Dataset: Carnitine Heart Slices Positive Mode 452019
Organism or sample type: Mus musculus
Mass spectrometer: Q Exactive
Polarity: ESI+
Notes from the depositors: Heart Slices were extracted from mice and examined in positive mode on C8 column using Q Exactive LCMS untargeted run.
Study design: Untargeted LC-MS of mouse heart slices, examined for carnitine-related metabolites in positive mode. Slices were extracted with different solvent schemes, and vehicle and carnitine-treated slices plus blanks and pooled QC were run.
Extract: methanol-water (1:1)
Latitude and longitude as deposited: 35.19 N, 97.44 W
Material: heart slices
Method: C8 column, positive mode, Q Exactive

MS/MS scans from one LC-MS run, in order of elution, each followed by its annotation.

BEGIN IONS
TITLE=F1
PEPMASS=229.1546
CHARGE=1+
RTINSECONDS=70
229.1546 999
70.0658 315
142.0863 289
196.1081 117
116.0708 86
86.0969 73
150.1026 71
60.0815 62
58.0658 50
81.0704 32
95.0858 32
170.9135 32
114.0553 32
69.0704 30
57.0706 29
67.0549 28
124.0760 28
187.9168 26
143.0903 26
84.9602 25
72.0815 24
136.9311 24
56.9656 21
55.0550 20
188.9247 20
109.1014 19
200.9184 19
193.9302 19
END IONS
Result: Ion formula C11H21N2O3+; adduct and structure open. Estimated probability 0.99.
Peak formulas, by exact mass: 229.1546: C11H21N2O3+ (precursor) | 142.0863: C7H12NO2+ | 124.0760: C7H10NO+ | 116.0708: C5H10NO2+ | 114.0553: C5H8NO2+ | 109.1014: C8H13+ | 95.0858: C7H11+ | 86.0969: C5H12N+ | 81.0704: C6H9+ | 72.0815: C4H10N+ | 70.0658: C4H8N+ | 69.0704: C5H9+ | 67.0549: C5H7+ | 60.0815: C3H10N+ | 58.0658: C3H8N+ | 57.0706: C4H9+ | 55.0550: C4H7+
Structure candidates for C11H20N2O3 [M]+, most likely first: Tmap, CC(C(=O)N1CCCC1C(=O)[O-])[N+](C)(C)C, p=0.30 | other, p=0.70

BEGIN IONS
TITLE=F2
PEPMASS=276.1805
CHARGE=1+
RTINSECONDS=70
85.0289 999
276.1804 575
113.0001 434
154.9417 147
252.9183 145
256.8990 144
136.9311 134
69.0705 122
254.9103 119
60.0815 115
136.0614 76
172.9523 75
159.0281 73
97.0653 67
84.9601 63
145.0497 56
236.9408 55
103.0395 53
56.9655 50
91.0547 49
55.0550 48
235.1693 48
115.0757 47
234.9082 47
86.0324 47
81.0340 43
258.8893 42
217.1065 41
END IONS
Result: CAR 6:0;O, C13H25NO5, [M+H]+; acylcarnitine by its class-specific fragments.
Peak formulas, by exact mass: 276.1804: C13H26NO5+ (precursor) | 145.0497: C6H9O4+ | 136.0614: C4H10NO4+ | 115.0757: C6H11O2+ | 103.0395: C4H7O3+ | 97.0653: C6H9O+ | 91.0547: C7H7+ | 85.0289: C4H5O2+ | 81.0340: C5H5O+ | 69.0705: C5H9+ | 60.0815: C3H10N+ | 55.0550: C4H7+

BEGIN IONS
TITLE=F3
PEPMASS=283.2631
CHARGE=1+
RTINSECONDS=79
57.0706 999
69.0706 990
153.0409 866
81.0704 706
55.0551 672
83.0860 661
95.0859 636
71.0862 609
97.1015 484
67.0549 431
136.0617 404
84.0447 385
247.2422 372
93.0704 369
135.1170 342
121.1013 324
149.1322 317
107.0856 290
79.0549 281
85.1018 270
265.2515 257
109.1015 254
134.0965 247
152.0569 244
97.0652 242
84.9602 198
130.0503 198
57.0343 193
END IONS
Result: Ion formula C18H35O2+; adduct and structure open. Estimated probability 0.99.
Peak formulas, by exact mass: 247.2422: C18H31+ | 149.1322: C11H17+ | 135.1170: C10H15+ | 121.1013: C9H13+ | 109.1015: C8H13+ | 107.0856: C8H11+ | 97.1015: C7H13+ | 97.0652: C6H9O+ | 95.0859: C7H11+ | 93.0704: C7H9+ | 85.1018: C6H13+ | 83.0860: C6H11+ | 81.0704: C6H9+ | 79.0549: C6H7+ | 71.0862: C5H11+ | 69.0706: C5H9+ | 67.0549: C5H7+ | 57.0706: C4H9+ | 57.0343: C3H5O+ | 55.0551: C4H7+

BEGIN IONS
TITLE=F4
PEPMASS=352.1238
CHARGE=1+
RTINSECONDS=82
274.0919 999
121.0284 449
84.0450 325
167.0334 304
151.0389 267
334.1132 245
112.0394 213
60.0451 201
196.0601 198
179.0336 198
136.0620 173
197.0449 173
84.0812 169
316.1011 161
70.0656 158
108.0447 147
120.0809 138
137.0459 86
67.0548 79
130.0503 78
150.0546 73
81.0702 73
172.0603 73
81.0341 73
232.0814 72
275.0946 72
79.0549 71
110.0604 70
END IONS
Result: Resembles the [M+H]+ spectrum of Aceneuramic acid (CC(=O)NC(C(O)CC(=O)C(=O)O)C(O)C(O)C(O)CO, m/z 310.1133); the precursor differs by +C2H2O. Likely C13H21NO10, observed as [M+H]+. The link is tentative.
Peak formulas, by exact mass: 334.1132: C13H20NO9+ | 274.0919: C11H16NO7+ | 232.0814: C9H14NO6+ | 179.0336: C9H7O4+ | 172.0603: C7H10NO4+ | 151.0389: C8H7O3+ | 150.0546: C8H8NO2+ | 130.0503: C5H8NO3+ | 121.0284: C7H5O2+ | 112.0394: C5H6NO2+ | 110.0604: C6H8NO+ | 108.0447: C6H6NO+ | 84.0450: C4H6NO+ | 81.0341: C5H5O+ | 67.0548: C5H7+ | 60.0451: C2H6NO+

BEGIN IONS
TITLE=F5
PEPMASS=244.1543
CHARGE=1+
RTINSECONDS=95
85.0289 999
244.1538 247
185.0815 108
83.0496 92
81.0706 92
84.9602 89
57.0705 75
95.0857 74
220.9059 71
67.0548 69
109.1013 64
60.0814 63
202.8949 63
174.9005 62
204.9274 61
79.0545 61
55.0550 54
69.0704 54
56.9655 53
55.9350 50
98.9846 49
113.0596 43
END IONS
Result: acylcarnitine; CAR 5:1; C12H21NO4; [M+H]+.
Peak formulas, by exact mass: 244.1538: C12H22NO4+ (precursor) | 185.0815: C9H13O4+ | 113.0596: C6H9O2+ | 109.1013: C8H13+ | 95.0857: C7H11+ | 85.0289: C4H5O2+ | 83.0496: C5H7O+ | 81.0706: C6H9+ | 79.0545: C6H7+ | 69.0704: C5H9+ | 67.0548: C5H7+ | 60.0814: C3H10N+ | 57.0705: C4H9+ | 55.0550: C4H7+
